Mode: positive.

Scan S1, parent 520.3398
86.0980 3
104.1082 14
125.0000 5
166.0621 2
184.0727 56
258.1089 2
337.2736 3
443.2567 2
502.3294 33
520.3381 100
[M+H]+ of LPC 18:2, C26H50NO7P (rule-based lipid annotation). RT 80 s.
Annotated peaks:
520.3381 precursor
502.3294 C26H49NO6P+ (H2O lost)
337.2736 C21H37O3+ (C5H14NO4P lost)
184.0727 C5H15NO4P+
125.0000 C2H6O4P+

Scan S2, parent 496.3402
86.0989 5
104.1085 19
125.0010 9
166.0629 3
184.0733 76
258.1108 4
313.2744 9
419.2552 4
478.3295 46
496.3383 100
LPC 16:0, C24H50NO7P, [M+H]+; lysophosphatidylcholine by its class-specific fragments. RT 96 s.
Annotated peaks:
496.3383 precursor
478.3295 C24H49NO6P+ (H2O lost)
419.2552 C21H40O6P+ (C3H11NO lost)
313.2744 C19H37O3+ (C5H14NO4P lost)
258.1108 C8H21NO6P+
184.0733 C5H15NO4P+
166.0629 C5H13NO3P+
125.0010 C2H6O4P+

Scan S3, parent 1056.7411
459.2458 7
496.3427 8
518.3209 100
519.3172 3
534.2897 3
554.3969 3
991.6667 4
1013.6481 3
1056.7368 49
Unassigned. RT 97 s.

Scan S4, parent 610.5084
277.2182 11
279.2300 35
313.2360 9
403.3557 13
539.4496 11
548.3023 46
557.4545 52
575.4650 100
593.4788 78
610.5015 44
Likely formula C36H64O6 ([M+NH4]+, ion C36H68NO6+). RT 125 s.
Annotated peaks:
610.5015 precursor
593.4788 C36H65O6+ (NH3 lost)
575.4650 C36H63O5+ (H2O + NH3 lost)
557.4545 C36H61O4+ (2 H2O + NH3 lost)
539.4496 C36H59O3+ (H9NO3 lost)
403.3557 C27H47O2+
313.2360 C18H33O4+
277.2182 C18H29O2+

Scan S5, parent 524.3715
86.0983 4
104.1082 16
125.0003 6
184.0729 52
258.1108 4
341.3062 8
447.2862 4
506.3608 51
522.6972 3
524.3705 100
[M+H]+ of LPC 18:0, C26H54NO7P (rule-based lipid annotation). RT 151 s.
Annotated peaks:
524.3705 precursor
506.3608 C26H53NO6P+ (H2O lost)
447.2862 C23H44O6P+ (C3H11NO lost)
341.3062 C21H41O3+ (C5H14NO4P lost)
258.1108 C8H21NO6P+
184.0729 C5H15NO4P+
125.0003 C2H6O4P+

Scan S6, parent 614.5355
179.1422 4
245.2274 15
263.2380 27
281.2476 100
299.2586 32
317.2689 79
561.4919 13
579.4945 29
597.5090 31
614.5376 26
Likely formula C36H68O6 ([M+NH4]+, ion C36H72NO6+). RT 173 s.
Annotated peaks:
614.5376 precursor
597.5090 C36H69O6+ (NH3 lost)
561.4919 C36H65O4+ (2 H2O + NH3 lost)
317.2689 C18H37O4+
299.2586 C18H35O3+
281.2476 C18H33O2+
263.2380 C18H31O+
245.2274 C18H29+

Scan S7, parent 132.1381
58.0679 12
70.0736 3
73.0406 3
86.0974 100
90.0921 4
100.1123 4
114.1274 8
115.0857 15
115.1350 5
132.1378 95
Likely formula C7H17NO ([M+H]+, ion C7H18NO+). Likely class: Organonitrogen compounds. RT 202 s.
Annotated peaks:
132.1378 precursor
114.1274 C7H16N+ (H2O lost)
100.1123 C6H14N+ (CH4O lost)
86.0974 C5H12N+ (C2H6O lost)

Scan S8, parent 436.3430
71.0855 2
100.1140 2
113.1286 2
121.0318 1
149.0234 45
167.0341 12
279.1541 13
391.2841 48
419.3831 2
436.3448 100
Likely formula C26H42O4 ([M+NH4]+, ion C26H46NO4+). RT 219 s.
Annotated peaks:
436.3448 precursor
391.2841 C24H39O4+ (C2H7N lost)
167.0341 C8H7O4+
149.0234 C8H5O3+

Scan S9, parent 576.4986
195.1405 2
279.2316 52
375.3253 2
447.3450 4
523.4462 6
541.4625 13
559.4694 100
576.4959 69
Likely formula C36H62O4 ([M+NH4]+, ion C36H66NO4+). Likely class: Fatty Acyls. RT 240 s.
Annotated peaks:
576.4959 precursor
559.4694 C36H63O4+ (NH3 lost)
541.4625 C36H61O3+ (H2O + NH3 lost)
279.2316 C18H31O2+

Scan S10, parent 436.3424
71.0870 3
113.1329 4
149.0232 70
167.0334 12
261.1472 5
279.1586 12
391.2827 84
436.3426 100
Likely formula C26H42O4 ([M+NH4]+, ion C26H46NO4+). RT 242 s.
Annotated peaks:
436.3426 precursor
391.2827 C24H39O4+ (C2H7N lost)
279.1586 C16H23O4+ (C10H23N lost)
167.0334 C8H7O4+
149.0232 C8H5O3+
113.1329 C8H17+

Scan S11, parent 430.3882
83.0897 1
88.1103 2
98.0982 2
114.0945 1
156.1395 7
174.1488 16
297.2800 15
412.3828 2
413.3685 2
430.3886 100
Likely formula C25H51NO4 ([M+H]+, ion C25H52NO4+). Likely class: Fatty Acyls. RT 257 s.
Candidates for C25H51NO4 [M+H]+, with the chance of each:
CCCCCCCCCCCCCCCC(=O)OC(C)CN(CC(C)O)CC(C)O (in silico) 0.17
other 0.83
Annotated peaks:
430.3886 precursor
297.2800 C19H37O2+ (C6H15NO2 lost)
174.1488 C9H20NO2+
156.1395 C9H18NO+

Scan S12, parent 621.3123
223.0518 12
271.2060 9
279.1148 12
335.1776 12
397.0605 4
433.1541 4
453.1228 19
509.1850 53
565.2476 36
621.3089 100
Likely formula C33H50O7P2 ([M+H]+, ion C33H51O7P2+). Likely class: Benzene and substituted derivatives. RT 277 s.
Candidates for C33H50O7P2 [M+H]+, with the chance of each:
CC(C)(C)c1ccc(OP2OCC3(CO2)COP(=O)(Oc2ccc(C(C)(C)C)cc2C(C)(C)C)OC3)c(C(C)(C)C)c1 0.30
CC(C)(C)c1ccc(OP2(=O)OCC3(CO2)COP(=O)(c2ccc(C(C)(C)C)cc2C(C)(C)C)OC3)c(C(C)(C)C)c1 (in silico) 0.04
other 0.66
Annotated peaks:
621.3089 precursor
565.2476 C29H43O7P2+ (C4H8 lost)
509.1850 C25H35O7P2+ (C8H16 lost)
453.1228 C21H27O7P2+ (C12H24 lost)
433.1541 C19H31O7P2+ (C14H20 lost)
397.0605 C17H19O7P2+
279.1148 C15H20O3P+
271.2060 C19H27O+
223.0518 C11H12O3P+

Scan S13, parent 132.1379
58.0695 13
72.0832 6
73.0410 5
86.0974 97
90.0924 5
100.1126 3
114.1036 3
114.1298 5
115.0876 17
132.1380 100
Likely formula C7H17NO ([M+H]+, ion C7H18NO+). RT 307 s.
Annotated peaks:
132.1380 precursor
90.0924 C4H12NO+ (C3H6 lost)
86.0974 C5H12N+ (C2H6O lost)

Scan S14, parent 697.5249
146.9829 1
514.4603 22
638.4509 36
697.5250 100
Lipid SM 32:1;O2 (C37H75N2O6P, [M+Na]+); chains and positions are not fixed. RT 320 s.
Annotated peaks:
697.5250 precursor
638.4509 C34H66NNaO6P+ (C3H9N lost)

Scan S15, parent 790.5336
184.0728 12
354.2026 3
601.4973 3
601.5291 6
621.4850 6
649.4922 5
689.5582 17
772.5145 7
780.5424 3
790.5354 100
The ion is best explained as C45H77NO8P+. RT 337 s.
Annotated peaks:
790.5354 precursor
354.2026 C15H33NO6P+
184.0728 C5H15NO4P+

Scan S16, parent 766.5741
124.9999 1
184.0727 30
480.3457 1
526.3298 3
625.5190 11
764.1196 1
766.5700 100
ether phosphatidylcholine; PC O-36:5; C44H80NO7P; [M+H]+. RT 401 s.
Annotated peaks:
766.5700 precursor
526.3298 C28H49NO6P+
184.0727 C5H15NO4P+

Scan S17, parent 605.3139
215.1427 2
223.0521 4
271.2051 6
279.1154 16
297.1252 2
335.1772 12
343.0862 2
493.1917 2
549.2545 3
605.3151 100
C33H50O6P2, seen as [M+H]+. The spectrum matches Bis (2,4-di-tert-butylphenyl) pentaerythritol diphosphite, CC(C)(C)c1ccc(OP2OCC3(CO2)COP(Oc2ccc(C(C)(C)C)cc2C(C)(C)C)OC3)c(C(C)(C)C)c1 (MSI level 2). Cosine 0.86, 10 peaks. RT 441 s.
Annotated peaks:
605.3151 precursor
271.2051 C19H27O+
223.0521 C11H12O3P+
215.1427 C15H19O+

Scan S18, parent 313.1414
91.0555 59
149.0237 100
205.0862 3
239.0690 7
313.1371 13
[M+H]+ of C19H20O4: Benzyl butyl phthalate, CCCCOC(=O)c1ccccc1C(=O)OCc1ccccc1, or an isomer much like it. RT 466 s.
Candidates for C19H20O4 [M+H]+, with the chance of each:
Benzyl butyl phthalate, CCCCOC(=O)c1ccccc1C(=O)OCc1ccccc1 0.45
other 0.55
Annotated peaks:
239.0690 C15H11O3+ (C4H10O lost)
149.0237 C8H5O3+ (C11H16O lost)

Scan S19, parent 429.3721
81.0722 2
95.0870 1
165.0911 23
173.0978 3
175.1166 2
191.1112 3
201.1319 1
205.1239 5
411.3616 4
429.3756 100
The ion is C29H49O2+. RT 477 s.
Annotated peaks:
429.3756 precursor
411.3616 C29H47O+ (H2O lost)
205.1239 C13H17O2+
165.0911 C10H13O2+

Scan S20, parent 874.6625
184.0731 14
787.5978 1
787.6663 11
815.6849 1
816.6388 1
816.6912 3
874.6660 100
Level 3: PC O-44:7 | C52H92NO7P | [M+H]+. RT 481 s.
Annotated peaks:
874.6660 precursor
787.5978 C48H84O6P+ (C4H9NO lost)
184.0731 C5H15NO4P+

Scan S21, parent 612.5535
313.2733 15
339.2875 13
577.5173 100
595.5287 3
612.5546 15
Likely formula C37H70O5 ([M+NH4]+, ion C37H74NO5+). RT 484 s.
Annotated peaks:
612.5546 precursor
577.5173 C37H69O4+ (H2O + NH3 lost)
339.2875 C21H39O3+
313.2733 C19H37O3+

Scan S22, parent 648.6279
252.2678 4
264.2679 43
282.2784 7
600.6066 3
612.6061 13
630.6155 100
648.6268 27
Cer 18:1;O2/24:1, C42H81NO3, [M+H]+; ceramide by its class-specific fragments. RT 505 s.
Annotated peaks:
648.6268 precursor
630.6155 C42H80NO2+ (H2O lost)
612.6061 C42H78NO+ (2 H2O lost)
282.2784 C18H36NO+
264.2679 C18H34N+
252.2678 C17H34N+

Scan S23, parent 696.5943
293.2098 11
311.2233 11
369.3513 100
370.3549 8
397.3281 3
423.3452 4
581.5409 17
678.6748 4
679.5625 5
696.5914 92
Likely formula C45H74O4 ([M+NH4]+, ion C45H78NO4+). RT 541 s.
Annotated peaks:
696.5914 precursor
679.5625 C45H75O4+ (NH3 lost)
423.3452 C26H47O4+
369.3513 C27H45+
311.2233 C18H31O4+
293.2098 C18H29O3+

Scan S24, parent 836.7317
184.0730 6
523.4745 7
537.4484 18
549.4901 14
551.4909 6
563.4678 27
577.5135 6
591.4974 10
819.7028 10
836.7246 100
The ion is best explained as C51H98NO7+. RT 554 s.
Annotated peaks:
819.7028 C51H95O7+ (NH3 lost)
591.4974 C37H67O5+
563.4678 C35H63O5+
549.4901 C35H65O4+
537.4484 C33H61O5+
523.4745 C33H63O4+
184.0730 C9H12O4+•

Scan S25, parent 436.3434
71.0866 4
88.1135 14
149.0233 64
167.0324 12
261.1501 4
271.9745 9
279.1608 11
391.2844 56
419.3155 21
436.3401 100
Likely formula C26H42O4 ([M+NH4]+, ion C26H46NO4+). RT 818 s.
Annotated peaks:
436.3401 precursor
419.3155 C26H43O4+ (NH3 lost)
391.2844 C24H39O4+ (C2H7N lost)
279.1608 C16H23O4+ (C10H23N lost)
149.0233 C8H5O3+
71.0866 C5H11+

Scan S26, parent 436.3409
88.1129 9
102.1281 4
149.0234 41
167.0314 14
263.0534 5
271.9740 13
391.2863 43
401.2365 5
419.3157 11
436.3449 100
The ion is C26H46NO4+. Likely class: Benzene and substituted derivatives. RT 951 s.
Annotated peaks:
436.3449 precursor
419.3157 C26H43O4+ (NH3 lost)
391.2863 C24H39O4+ (C2H7N lost)
149.0234 C8H5O3+

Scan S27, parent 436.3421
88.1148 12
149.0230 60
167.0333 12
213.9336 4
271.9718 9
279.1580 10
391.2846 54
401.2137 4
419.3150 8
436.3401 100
Likely formula C26H42O4 ([M+NH4]+, ion C26H46NO4+). Likely class: Benzene and substituted derivatives. RT 1033 s.
Annotated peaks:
436.3401 precursor
419.3150 C26H43O4+ (NH3 lost)
391.2846 C24H39O4+ (C2H7N lost)
279.1580 C16H23O4+ (C10H23N lost)
167.0333 C8H7O4+
149.0230 C8H5O3+

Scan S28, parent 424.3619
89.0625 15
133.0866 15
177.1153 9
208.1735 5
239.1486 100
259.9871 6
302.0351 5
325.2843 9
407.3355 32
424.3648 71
[M+NH4]+ of C22H46O6: Laureth-5, CCCCCCCCCCCCOCCOCCOCCOCCOCCO, or an isomer much like it. RT 1185 s.
Candidates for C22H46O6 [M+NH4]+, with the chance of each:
Laureth-5, CCCCCCCCCCCCOCCOCCOCCOCCOCCO 0.38
CCCCCCCCCCC(C)OCCOCCOCCOCCOCCO 0.04
other 0.58
Annotated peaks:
424.3648 precursor
407.3355 C22H47O6+ (NH3 lost)
239.1486 C10H23O6+ (C12H27N lost)

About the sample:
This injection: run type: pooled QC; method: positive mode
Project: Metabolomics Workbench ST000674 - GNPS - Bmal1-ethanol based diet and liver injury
Tags: Metabolomics Workbench, ST000674, MS analysis
